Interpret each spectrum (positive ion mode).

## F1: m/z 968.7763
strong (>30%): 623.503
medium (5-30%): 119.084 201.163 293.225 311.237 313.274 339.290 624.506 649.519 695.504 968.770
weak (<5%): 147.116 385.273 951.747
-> triacylglycerol; TG 60:12; C63H98O6; [M+NH4]+. Eluted at 7.6 min.
Peak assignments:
  147.116 = C11H15+
  201.163 = C15H21+
  293.225 = C22H29+
  311.237 = C22H31O+
  313.274 = C19H37O3+
  385.273 = C25H37O3+
  623.503 = C41H67O4+
  649.519 = C43H69O4+
  695.504 = C47H67O4+
  968.770 = C63H102NO6+ (precursor)

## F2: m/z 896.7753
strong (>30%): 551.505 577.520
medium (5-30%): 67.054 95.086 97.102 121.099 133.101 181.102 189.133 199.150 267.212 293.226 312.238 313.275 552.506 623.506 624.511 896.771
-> Composition C57H102NO6+; not identified further. Class: Glycerolipids. (p = 1.00). Eluted at 7.9 min.
Peak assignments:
  67.054 = C5H7+
  97.102 = C7H13+
  133.101 = C10H13+
  293.226 = C22H29+
  313.275 = C22H35N+•
  551.505 = C38H65NO+•
  577.520 = C40H67NO+•
  896.771 = C57H102NO6+ (precursor)

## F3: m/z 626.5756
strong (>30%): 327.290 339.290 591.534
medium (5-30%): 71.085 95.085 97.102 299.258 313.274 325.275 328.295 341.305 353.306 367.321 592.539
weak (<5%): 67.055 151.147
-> Composition C38H76NO5+; not identified further. (p = 1.00). Eluted at 7.0 min.
Peak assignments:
  67.055 = C5H7+
  71.085 = C5H11+
  95.085 = C7H11+
  97.102 = C7H13+
  299.258 = C18H35O3+
  313.274 = C22H35N+•
  327.290 = C20H39O3+
  339.290 = C24H37N+•
  341.305 = C21H41O3+
  591.534 = C38H71O4+ loss of H2O + NH3

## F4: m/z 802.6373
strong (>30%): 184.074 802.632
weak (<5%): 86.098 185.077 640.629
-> [M+H]+ of PC 37:1, C45H88NO8P (rule-based lipid annotation). Eluted at 6.9 min.
Peak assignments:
  184.074 = C5H15NO4P+
  802.632 = C45H89NO8P+ (precursor)

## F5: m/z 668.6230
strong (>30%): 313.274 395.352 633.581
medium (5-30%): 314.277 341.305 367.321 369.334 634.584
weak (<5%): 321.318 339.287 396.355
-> Level 3: DG 16:0_22:1 | C41H78O5 | [M+NH4]+. Eluted at 7.4 min.
Peak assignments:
  313.274 = C19H37O3+
  341.305 = C21H41O3+
  367.321 = C23H43O3+
  369.334 = C23H45O3+
  395.352 = C25H47O3+
  633.581 = C41H77O4+ loss of H2O + NH3

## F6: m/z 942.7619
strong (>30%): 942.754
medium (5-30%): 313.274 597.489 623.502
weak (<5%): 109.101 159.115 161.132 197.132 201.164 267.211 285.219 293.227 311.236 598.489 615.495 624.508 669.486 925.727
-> Composition C61H100NO6+; not identified further. (p = 0.99). Eluted at 7.6 min.
Peak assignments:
  109.101 = C8H13+
  161.132 = C12H17+
  197.132 = C15H17+
  311.236 = C22H31O+
  313.274 = C19H37O3+
  597.489 = C42H63NO+•
  615.495 = C39H67O5+
  623.502 = C41H67O4+
  669.486 = C45H65O4+
  925.727 = C61H97O6+ loss of NH3
  942.754 = C61H100NO6+ (precursor)

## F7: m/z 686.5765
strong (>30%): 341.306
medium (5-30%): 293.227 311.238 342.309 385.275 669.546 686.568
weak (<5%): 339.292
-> Composition C43H76NO5+; not identified further. Class: Glycerolipids. (p = 1.00). Eluted at 6.9 min.
Peak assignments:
  341.306 = C24H39N+•
  669.546 = C43H73O5+ loss of NH3
  686.568 = C43H76NO5+ (precursor)

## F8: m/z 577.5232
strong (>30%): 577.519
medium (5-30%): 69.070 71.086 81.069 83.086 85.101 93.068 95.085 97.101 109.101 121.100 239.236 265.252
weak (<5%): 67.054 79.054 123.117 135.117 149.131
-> Composition C37H69O4+; not identified further. Class: Glycerolipids. (p = 1.00). Eluted at 7.0 min.
Peak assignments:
  67.054 = C5H7+
  69.070 = C5H9+
  71.086 = C5H11+
  79.054 = C6H7+
  81.069 = C6H9+
  83.086 = C6H11+
  85.101 = C6H13+
  95.085 = C7H11+
  97.101 = C7H13+
  109.101 = C8H13+
  121.100 = C9H13+
  123.117 = C9H15+
  135.117 = C10H15+
  149.131 = C11H17+
  239.236 = C16H31O+
  265.252 = C18H33O+
  577.519 = C37H69O4+ (precursor)

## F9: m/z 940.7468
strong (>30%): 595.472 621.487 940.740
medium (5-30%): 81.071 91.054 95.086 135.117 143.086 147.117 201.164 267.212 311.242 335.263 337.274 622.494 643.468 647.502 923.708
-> Level 3: TG 58:12 | C61H94O6 | [M+NH4]+. Only the total of carbons and double bonds is known. Eluted at 7.4 min.
Peak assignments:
  81.071 = C6H9+
  91.054 = C7H7+
  95.086 = C7H11+
  135.117 = C10H15+
  143.086 = C11H11+
  147.117 = C11H15+
  201.164 = C15H21+
  337.274 = C21H37O3+
  595.472 = C39H63O4+
  621.487 = C41H65O4+
  622.494 = C41H66O4+•
  647.502 = C43H67O4+
  923.708 = C61H95O6+ loss of NH3
  940.740 = C61H98NO6+ (precursor)

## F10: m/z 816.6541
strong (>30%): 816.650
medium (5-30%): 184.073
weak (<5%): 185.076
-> Fragments are those of a phosphatidylcholine. Mass fits PC 38:1, C46H90NO8P, as [M+H]+. Only the total of carbons and double bonds is known. Eluted at 7.0 min.
Peak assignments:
  184.073 = C5H15NO4P+
  816.650 = C46H91NO8P+ (precursor)

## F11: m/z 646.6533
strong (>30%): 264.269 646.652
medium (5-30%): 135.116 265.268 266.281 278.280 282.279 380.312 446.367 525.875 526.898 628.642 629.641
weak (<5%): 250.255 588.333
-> Lipid: Cer 18:1;O2/25:0 (C43H85NO3, [M+H-H2O]+). Eluted at 7.5 min.
Peak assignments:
  135.116 = C10H15+
  282.279 = C18H36NO+
  646.652 = C43H84NO2+ (precursor)

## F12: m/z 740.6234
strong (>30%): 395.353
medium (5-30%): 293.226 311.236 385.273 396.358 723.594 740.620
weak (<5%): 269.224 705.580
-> Level 3: DG 22:1_22:6 | C47H78O5 | [M+NH4]+. Eluted at 7.1 min.
Peak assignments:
  293.226 = C22H29+
  311.236 = C22H31O+
  385.273 = C25H37O3+
  395.353 = C25H47O3+
  705.580 = C47H77O4+ loss of H2O + NH3
  740.620 = C47H82NO5+ (precursor)

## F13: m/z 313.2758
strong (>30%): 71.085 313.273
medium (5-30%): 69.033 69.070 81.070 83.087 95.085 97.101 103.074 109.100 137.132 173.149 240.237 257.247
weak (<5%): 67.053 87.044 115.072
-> Composition C19H37O3+; not identified further. Possibly formed in the source. (p = 0.98). Eluted at 7.0 min.
Peak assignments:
  67.053 = C5H7+
  69.033 = C4H5O+
  69.070 = C5H9+
  71.085 = C5H11+
  81.070 = C6H9+
  87.044 = C4H7O2+
  95.085 = C7H11+
  97.101 = C7H13+
  109.100 = C8H13+
  137.132 = C10H17+ loss of C9H20O3
  257.247 = C16H33O2+ loss of C3H4O
  313.273 = C19H37O3+ (precursor)

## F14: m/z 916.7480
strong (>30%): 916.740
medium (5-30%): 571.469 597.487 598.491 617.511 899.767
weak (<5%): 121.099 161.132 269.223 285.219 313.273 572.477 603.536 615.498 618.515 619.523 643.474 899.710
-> Lipid: TG 56:10 (C59H94O6, [M+NH4]+). Eluted at 7.6 min.
Peak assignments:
  161.132 = C12H17+
  313.273 = C19H37O3+
  571.469 = C37H63O4+
  597.487 = C39H65O4+
  603.536 = C42H69NO+•
  615.498 = C39H67O5+
  617.511 = C39H69O5+
  899.710 = C59H95O6+ loss of NH3
  916.740 = C59H98NO6+ (precursor)

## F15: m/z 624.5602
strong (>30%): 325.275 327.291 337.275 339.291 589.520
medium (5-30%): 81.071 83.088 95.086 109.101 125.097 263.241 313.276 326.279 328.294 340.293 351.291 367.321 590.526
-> Composition C38H74NO5+; not identified further. Class: Glycerolipids. (p = 1.00). Eluted at 6.9 min.
Peak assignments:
  95.086 = C7H11+
  109.101 = C8H13+
  325.275 = C23H35N+•
  327.291 = C23H37N+•
  337.275 = C24H35N+•
  339.291 = C24H37N+•
  367.321 = C23H43O3+
  589.520 = C38H69O4+ loss of H2O + NH3

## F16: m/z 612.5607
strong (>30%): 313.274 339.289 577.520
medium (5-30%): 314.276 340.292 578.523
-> Lipid: DG 16:0_18:1 (C37H70O5, [M+NH4]+). Double-bond positions are not determined. Eluted at 6.9 min.
Peak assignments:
  313.274 = C19H37O3+
  339.289 = C21H39O3+
  577.520 = C37H69O4+ loss of H2O + NH3

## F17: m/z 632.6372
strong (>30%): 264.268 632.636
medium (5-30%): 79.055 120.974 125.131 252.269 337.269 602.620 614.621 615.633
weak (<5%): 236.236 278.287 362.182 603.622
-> Level 3: Cer 18:1;O2/24:0 | C42H83NO3 | [M+H-H2O]+. Eluted at 7.4 min.
Peak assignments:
  79.055 = C6H7+
  236.236 = C16H30N+
  252.269 = C17H34N+
  264.268 = C18H34N+
  602.620 = C41H80NO+ loss of CH2O
  614.621 = C42H80NO+ loss of H2O
  632.636 = C42H82NO2+ (precursor)

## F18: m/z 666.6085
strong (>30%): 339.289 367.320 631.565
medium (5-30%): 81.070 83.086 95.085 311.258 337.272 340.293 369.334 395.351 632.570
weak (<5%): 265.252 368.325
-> Lipid: DG 18:1_20:1 (C41H76O5, [M+NH4]+). Eluted at 7.2 min.
Peak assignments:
  81.070 = C6H9+
  83.086 = C6H11+
  95.085 = C7H11+
  265.252 = C18H33O+
  311.258 = C19H35O3+
  337.272 = C21H37O3+
  339.289 = C21H39O3+
  367.320 = C23H43O3+
  369.334 = C23H45O3+
  395.351 = C25H47O3+
  631.565 = C41H75O4+ loss of H2O + NH3

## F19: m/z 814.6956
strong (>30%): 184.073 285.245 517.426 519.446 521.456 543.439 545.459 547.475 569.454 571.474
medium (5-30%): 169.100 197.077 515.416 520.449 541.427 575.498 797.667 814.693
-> Level 4: C51H92NO6+. Eluted at 7.5 min.
Peak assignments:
  184.073 = C9H12O4+•
  285.245 = C20H31N+•
  517.426 = C33H57O4+
  521.456 = C33H61O4+
  543.439 = C35H59O4+
  569.454 = C37H61O4+
  797.667 = C51H89O6+ loss of NH3
  814.693 = C51H92NO6+ (precursor)

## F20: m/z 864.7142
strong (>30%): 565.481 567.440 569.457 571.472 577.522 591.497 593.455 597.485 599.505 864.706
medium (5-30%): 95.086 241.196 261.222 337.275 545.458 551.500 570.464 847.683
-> Composition C55H94NO6+; not identified further. Class: Glycerolipids. (p = 0.97). Eluted at 7.4 min.
Peak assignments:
  337.275 = C24H35N+•
  545.458 = C38H59NO+•
  565.481 = C35H65O5+
  567.440 = C37H59O4+
  569.457 = C37H61O4+
  570.464 = C37H62O4+•
  571.472 = C37H63O4+
  577.522 = C40H67NO+•
  591.497 = C37H67O5+
  593.455 = C39H61O4+
  597.485 = C39H65O4+
  599.505 = C42H65NO+•
  864.706 = C55H94NO6+ (precursor)

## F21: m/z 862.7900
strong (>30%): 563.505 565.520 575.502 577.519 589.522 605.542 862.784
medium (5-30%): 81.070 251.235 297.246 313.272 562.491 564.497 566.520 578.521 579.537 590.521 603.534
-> Level 3: TG 51:2 | C54H100O6 | [M+NH4]+. Eluted at 8.0 min.
Peak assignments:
  81.070 = C6H9+
  564.497 = C35H66NO4+
  575.502 = C37H67O4+
  577.519 = C37H69O4+
  603.534 = C39H71O4+
  862.784 = C54H104NO6+ (precursor)

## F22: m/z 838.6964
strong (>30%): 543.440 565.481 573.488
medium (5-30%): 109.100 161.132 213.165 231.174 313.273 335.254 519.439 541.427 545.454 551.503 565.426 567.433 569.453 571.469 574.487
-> Level 3: TG 50:7 | C53H88O6 | [M+NH4]+. Only the total of carbons and double bonds is known. Eluted at 7.5 min.
Peak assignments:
  109.100 = C8H13+
  161.132 = C12H17+
  231.174 = C16H23O+
  313.273 = C19H37O3+
  519.439 = C33H59O4+
  543.440 = C35H59O4+
  545.454 = C35H61O4+
  551.503 = C35H67O4+
  565.481 = C35H65O5+
  569.453 = C37H61O4+
  571.469 = C37H63O4+
  573.488 = C37H65O4+

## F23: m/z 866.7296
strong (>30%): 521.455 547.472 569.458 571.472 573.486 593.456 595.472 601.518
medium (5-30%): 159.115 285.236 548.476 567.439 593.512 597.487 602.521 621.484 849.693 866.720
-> [M+NH4]+ of TG 52:7, C55H92O6 (rule-based lipid annotation). Sum composition; the individual chains are not resolved. Eluted at 7.6 min.
Peak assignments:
  521.455 = C33H61O4+
  547.472 = C35H63O4+
  567.439 = C37H59O4+
  571.472 = C37H63O4+
  573.486 = C37H65O4+
  593.456 = C39H61O4+
  593.512 = C37H69O5+
  595.472 = C39H63O4+
  597.487 = C39H65O4+
  601.518 = C39H69O4+
  621.484 = C41H65O4+
  849.693 = C55H93O6+ loss of NH3
  866.720 = C55H96NO6+ (precursor)

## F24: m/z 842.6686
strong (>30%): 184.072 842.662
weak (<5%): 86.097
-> PC 40:2, C48H92NO8P, [M+H]+; phosphatidylcholine by its class-specific fragments. Eluted at 7.1 min.
Peak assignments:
  86.097 = C5H12N+
  184.072 = C5H15NO4P+
  842.662 = C48H93NO8P+ (precursor)

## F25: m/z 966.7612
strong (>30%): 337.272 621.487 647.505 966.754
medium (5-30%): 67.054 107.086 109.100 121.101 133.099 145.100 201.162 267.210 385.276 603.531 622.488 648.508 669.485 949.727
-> Composition C63H100NO6+; not identified further. Class: Glycerolipids. (p = 0.99). Eluted at 7.5 min.
Peak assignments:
  67.054 = C5H7+
  107.086 = C8H11+
  109.100 = C8H13+
  121.101 = C9H13+
  267.210 = C20H27+
  337.272 = C21H37O3+
  385.276 = C28H35N+•
  603.531 = C39H71O4+
  621.487 = C41H65O4+
  647.505 = C46H65NO+•
  669.485 = C45H65O4+
  949.727 = C63H97O6+ loss of NH3
  966.754 = C63H100NO6+ (precursor)

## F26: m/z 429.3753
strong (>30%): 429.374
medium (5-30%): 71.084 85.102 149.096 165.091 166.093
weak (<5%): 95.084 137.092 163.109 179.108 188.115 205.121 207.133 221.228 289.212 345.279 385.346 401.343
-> Composition C29H49O2+; not identified further. (p = 0.99). Eluted at 8.2 min.
Peak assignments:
  85.102 = C6H13+
  149.096 = C10H13O+
  165.091 = C10H13O2+
  345.279 = C23H37O2+ loss of C6H12
  385.346 = C27H45O+ loss of C2H4O
  429.374 = C29H49O2+ (precursor)

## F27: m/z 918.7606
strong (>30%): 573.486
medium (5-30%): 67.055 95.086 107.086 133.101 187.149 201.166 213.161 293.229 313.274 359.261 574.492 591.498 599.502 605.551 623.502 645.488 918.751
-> [M+NH4]+ of TG 56:9, C59H96O6 (rule-based lipid annotation). Eluted at 7.7 min.
Peak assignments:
  67.055 = C5H7+
  107.086 = C8H11+
  133.101 = C10H13+
  313.274 = C19H37O3+
  359.261 = C26H33N+•
  573.486 = C37H65O4+
  591.498 = C37H67O5+
  599.502 = C39H67O4+
  605.551 = C39H73O4+
  623.502 = C41H67O4+
  645.488 = C43H65O4+
  918.751 = C59H100NO6+ (precursor)

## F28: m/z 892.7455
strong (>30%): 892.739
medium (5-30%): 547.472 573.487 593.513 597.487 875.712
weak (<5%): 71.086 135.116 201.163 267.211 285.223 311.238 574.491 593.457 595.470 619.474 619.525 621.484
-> Level 3: TG 54:8 | C57H94O6 | [M+NH4]+. Eluted at 7.6 min.
Peak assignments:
  135.116 = C10H15+
  201.163 = C15H21+
  547.472 = C35H63O4+
  573.487 = C37H65O4+
  593.457 = C39H61O4+
  593.513 = C37H69O5+
  595.470 = C39H63O4+
  597.487 = C39H65O4+
  621.484 = C41H65O4+
  875.712 = C57H95O6+ loss of NH3
  892.739 = C57H98NO6+ (precursor)

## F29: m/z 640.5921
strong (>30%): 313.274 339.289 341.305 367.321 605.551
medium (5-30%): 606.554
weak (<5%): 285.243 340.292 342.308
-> Lipid: DG 36:1 (C39H74O5, [M+NH4]+). Sum composition; the individual chains are not resolved. Eluted at 7.2 min.
Peak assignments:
  285.243 = C17H33O3+
  313.274 = C19H37O3+
  339.289 = C21H39O3+
  341.305 = C21H41O3+
  367.321 = C23H43O3+

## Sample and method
Instrument: 6560 Q-TOF LC/MS
Study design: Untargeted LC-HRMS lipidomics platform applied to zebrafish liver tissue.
This injection: run type: pooled QC
Dataset: Lipidomics of zebrafish liver tissues
Tags: lipidomics
